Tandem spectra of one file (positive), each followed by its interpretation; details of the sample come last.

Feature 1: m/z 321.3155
321.316(1000) = precursor,
69.070(881) = C5H9+,
83.086(765) = C6H11+,
95.086(658) = C7H11+,
81.070(627) = C6H9+,
97.101(621) = C7H13+,
55.055(420) = C4H7+,
109.101(405) = C8H13+,
67.054(347) = C5H7+,
303.305(335) = C22H39+,
57.070(308) = C4H9+,
111.117(286) = C8H15+,
121.101(229) = C9H13+,
135.117(223) = C10H15+,
123.117(200) = C9H15+,
71.086(190) = C5H11+,
93.070(161) = C7H9+,
149.133(138) = C11H17+,
107.086(121) = C8H11+,
85.101(107) = C6H13+,
79.054(93) = C6H7+,
137.133(90) = C10H17+,
125.132(81) = C9H17+,
163.148(78) = C12H19+,
97.065(77) = C6H9O+,
111.080(71) = C7H11O+,
85.065(53) = C5H9O+,
71.049(47) = C4H7O+
ID: The ion is C22H41O+. Likely class: Fatty Acyls. Retention 9.6 min.

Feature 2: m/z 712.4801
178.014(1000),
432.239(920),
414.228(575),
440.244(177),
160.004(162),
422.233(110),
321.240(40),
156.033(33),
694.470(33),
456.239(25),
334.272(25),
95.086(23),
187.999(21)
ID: Not annotated. Retention 9.8 min.

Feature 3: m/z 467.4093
95.086(1000) = C7H11+,
81.070(802) = C6H9+,
403.354(588),
67.054(557) = C5H7+,
109.101(515) = C8H13+,
69.070(510) = C5H9+,
431.388(504) = C29H51O2+,
83.085(424) = C6H11+,
97.101(406) = C7H13+,
121.101(362) = C9H13+,
93.070(344) = C7H9+,
135.117(333) = C10H15+,
435.383(313) = C28H51O3+,
55.055(310) = C4H7+,
123.117(303) = C9H15+,
107.086(301) = C8H11+,
57.070(290) = C4H9+,
133.101(213) = C10H13+,
149.133(208) = C11H17+,
417.376(189),
71.086(188) = C5H11+,
79.054(181) = C6H7+,
97.065(153) = C6H9O+,
111.117(150) = C8H15+,
91.054(130) = C7H7+,
163.148(127) = C12H19+,
119.085(120) = C9H11+,
105.070(118) = C8H9+
ID: Likely formula C29H54O4 ([M+H]+, ion C29H55O4+). Retention 9.8 min.

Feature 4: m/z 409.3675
95.086(1000) = C7H11+,
391.358(876) = C26H47O2+,
81.070(766) = C6H9+,
109.101(665) = C8H13+,
121.101(540) = C9H13+,
83.086(538) = C6H11+,
67.054(486) = C5H7+,
69.070(434) = C5H9+,
135.117(394) = C10H15+,
373.347(385) = C26H45O+,
97.101(342) = C7H13+,
97.065(315) = C6H9O+,
93.070(312) = C7H9+,
123.117(284) = C9H15+,
107.086(282) = C8H11+,
55.055(278) = C4H7+,
57.070(258) = C4H9+,
79.054(233) = C6H7+,
149.133(184) = C11H17+,
71.085(153) = C5H11+,
137.132(124) = C10H17+,
163.149(119) = C12H19+,
111.080(118) = C7H11O+,
111.117(109) = C8H15+,
85.065(92) = C5H9O+,
71.049(88) = C4H7O+,
91.054(80),
105.070(73)
ID: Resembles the [M+H]+ spectrum of FA 22:1 (m/z 339.3258); the precursor differs by +C4H6O. So [M+H]+ of C26H48O3. Retention 9.6 min.

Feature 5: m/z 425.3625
81.070(1000) = C6H9+,
375.326(942),
95.086(935) = C7H11+,
69.070(698) = C5H9+,
121.101(659) = C9H13+,
83.086(590) = C6H11+,
67.054(560) = C5H7+,
71.086(547) = C5H11+,
97.101(525) = C7H13+,
93.070(494) = C7H9+,
57.070(466) = C4H9+,
109.101(462) = C8H13+,
135.117(461) = C10H15+,
55.055(336) = C4H7+,
107.086(322) = C8H11+,
79.054(275) = C6H7+,
123.117(270) = C9H15+,
85.101(248) = C6H13+,
111.117(246) = C8H15+,
155.071(244),
357.315(234),
149.133(206) = C11H17+,
411.347(180),
97.065(179) = C6H9O+,
133.101(173) = C10H13+,
347.331(163),
119.086(159) = C9H11+,
91.054(134) = C7H7+
ID: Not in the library, but it fragments like MG 24:1 offset by -16.0313 = -CH4. That gives C26H48O4 ([M+H]+). Treat the relationship as a lead only. Retention 9.8 min.

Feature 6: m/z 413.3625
95.086(1000) = C7H11+,
81.070(921) = C6H9+,
109.101(614) = C8H13+,
67.054(613) = C5H7+,
69.070(456) = C5H9+,
363.326(440),
83.086(359) = C6H11+,
123.117(352) = C9H15+,
97.101(272) = C7H13+,
121.101(240) = C9H13+,
55.055(234) = C4H7+,
345.317(210),
93.070(207) = C7H9+,
57.070(206) = C4H9+,
135.117(189) = C10H15+,
107.086(169) = C8H11+,
149.133(139) = C11H17+,
137.133(137) = C10H17+,
71.086(137) = C5H11+,
111.117(132) = C8H15+,
79.054(105) = C6H7+,
85.101(91) = C6H13+,
105.070(84) = C8H9+,
111.080(80) = C7H11O+,
119.086(79) = C9H11+,
163.149(76) = C12H19+,
133.101(75) = C10H13+,
147.117(74) = C11H15+
ID: Level 3: related to MG 24:1, with -C2H4 (-28.0313 Da). Likely C25H48O4, observed as [M+H]+. Most simply C2H4 fewer (chain two carbons shorter), position undetermined. The formula is firmer than the structure. Retention 9.6 min.

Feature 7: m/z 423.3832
95.086(1000) = C7H11+,
81.070(916) = C6H9+,
405.374(801) = C27H49O2+,
109.101(644) = C8H13+,
121.101(494) = C9H13+,
67.054(492) = C5H7+,
69.070(487) = C5H9+,
83.086(457) = C6H11+,
135.117(390) = C10H15+,
387.363(339) = C27H47O+,
97.101(321) = C7H13+,
93.070(318) = C7H9+,
107.086(287) = C8H11+,
55.055(282) = C4H7+,
57.070(278) = C4H9+,
97.065(254) = C6H9O+,
79.054(240) = C6H7+,
123.117(220) = C9H15+,
149.133(216) = C11H17+,
71.086(158) = C5H11+,
111.117(148) = C8H15+,
137.132(125) = C10H17+,
111.081(106) = C7H11O+,
163.148(91) = C12H19+,
85.101(84) = C6H13+,
105.070(67) = C8H9+,
71.049(64) = C4H7O+,
91.054(63) = C7H7+
ID: The ion is C27H51O3+. Likely class: Fatty Acyls. Retention 9.9 min.

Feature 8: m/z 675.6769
338.342(1000) = C22H44NO+,
69.070(535) = C5H9+,
83.086(514) = C6H11+,
97.101(468) = C7H13+,
321.316(392) = C22H41O+,
57.070(392) = C4H9+,
81.070(309) = C6H9+,
95.086(309) = C7H11+,
303.305(303) = C22H39+,
71.086(272) = C5H11+,
55.055(251) = C4H7+,
135.117(217) = C10H15+,
111.117(207) = C8H15+,
121.101(201) = C9H13+,
109.101(195) = C8H13+,
149.133(159) = C11H17+,
67.054(155) = C5H7+,
100.076(146) = C5H10NO+,
114.091(137) = C6H12NO+,
107.086(134) = C8H11+,
123.117(131) = C9H15+,
97.065(129) = C6H9O+,
85.101(128) = C6H13+,
93.070(125) = C7H9+,
128.107(107) = C7H14NO+,
111.080(99) = C7H11O+,
163.148(98) = C12H19+,
125.096(90) = C8H13O+
ID: The ion is C44H87N2O2+. Retention 9.6 min.

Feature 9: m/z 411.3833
95.086(1000) = C7H11+,
81.070(855) = C6H9+,
109.101(691) = C8H13+,
83.085(662) = C6H11+,
97.101(626) = C7H13+,
69.070(554) = C5H9+,
57.070(409) = C4H9+,
67.054(408) = C5H7+,
123.117(317) = C9H15+,
55.055(313) = C4H7+,
111.117(288) = C8H15+,
71.086(264) = C5H11+,
85.101(167) = C6H13+,
137.132(128) = C10H17+,
375.363(116) = C26H47O+,
57.034(113) = C3H5O+,
121.101(112) = C9H13+,
85.065(110) = C5H9O+,
107.086(105) = C8H11+,
125.132(104) = C9H17+,
71.049(90) = C4H7O+,
149.133(89) = C11H17+,
135.117(86) = C10H15+,
323.259(86),
93.070(85) = C7H9+,
357.351(77) = C26H45+,
151.149(71) = C11H19+,
79.054(63) = C6H7+
ID: The ion is C26H51O3+. Retention 9.9 min.

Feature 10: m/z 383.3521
69.070(1000) = C5H9+,
83.086(992) = C6H11+,
97.101(913) = C7H13+,
95.086(913) = C7H11+,
57.070(906) = C4H9+,
81.070(818) = C6H9+,
109.101(594) = C8H13+,
71.086(469) = C5H11+,
55.055(450) = C4H7+,
111.117(429) = C8H15+,
67.054(391) = C5H7+,
85.065(323) = C5H9O+,
123.117(269) = C9H15+,
85.101(198) = C6H13+,
333.315(196) = C23H41O+,
125.133(180) = C9H17+,
121.101(178) = C9H13+,
137.133(160) = C10H17+,
99.081(140) = C6H11O+,
149.133(137) = C11H17+,
93.070(129) = C7H9+,
107.086(128) = C8H11+,
135.117(125) = C10H15+,
315.305(122) = C23H39+,
147.117(91) = C11H15+,
323.331(87) = C22H43O+,
113.096(85) = C7H13O+,
305.320(82) = C22H41+
ID: The ion is C24H47O3+. Likely class: Fatty Acyls. Retention 9.8 min.

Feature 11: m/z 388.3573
105.070(1000) = C8H9+,
122.096(552) = C8H12N+,
388.358(483) = precursor,
57.070(76) = C4H9+,
71.086(51) = C5H11+,
85.101(31) = C6H13+,
95.086(26) = C7H11+,
81.070(21) = C6H9+
ID: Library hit: CCCCCCCCCCCCCCCCCC(=O)NCCc1ccccc1; C26H45NO; [M+H]+. Chain isomers are possible. Retention 9.6 min.

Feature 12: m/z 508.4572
89.060(1000),
133.086(463),
57.070(352) = C4H9+,
71.086(315) = C5H11+,
85.101(234) = C6H13+,
69.070(109) = C5H9+,
239.149(91) = C10H23O6+,
81.070(89) = C6H9+,
83.086(88) = C6H11+,
97.101(85) = C7H13+,
177.112(81),
95.085(77) = C7H11+,
109.101(75) = C8H13+,
130.086(64),
73.065(56) = C4H9O+,
55.054(53) = C4H7+,
195.123(46) = C8H19O5+,
67.054(42) = C5H7+,
107.070(42) = C4H11O3+,
93.070(39),
151.097(35),
490.432(31),
111.117(31),
491.426(30),
135.117(29),
96.089(26),
121.102(26),
79.054(24)
ID: Likely formula C28H58O6 ([M+NH4]+, ion C28H62NO6+). Likely class: Organooxygen compounds. Retention 9.7 min.
Candidates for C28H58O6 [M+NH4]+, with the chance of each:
  2-[2-[2-[2-(2-octadecoxyethoxy)ethoxy]ethoxy]ethoxy]ethanol, CCCCCCCCCCCCCCCCCCOCCOCCOCCOCCOCCO: 49%
  none of these: 51%

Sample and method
Organism or sample type: Ruegeria arenilitoris
MS platform: Q Exactive Plus
Preparation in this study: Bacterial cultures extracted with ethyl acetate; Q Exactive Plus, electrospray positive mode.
Extract: ethyl acetate
Method: Q Exactive Plus, positive ESI
Material: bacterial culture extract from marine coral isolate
Dataset: 18 Bacterial Strains 03092020
MassIVE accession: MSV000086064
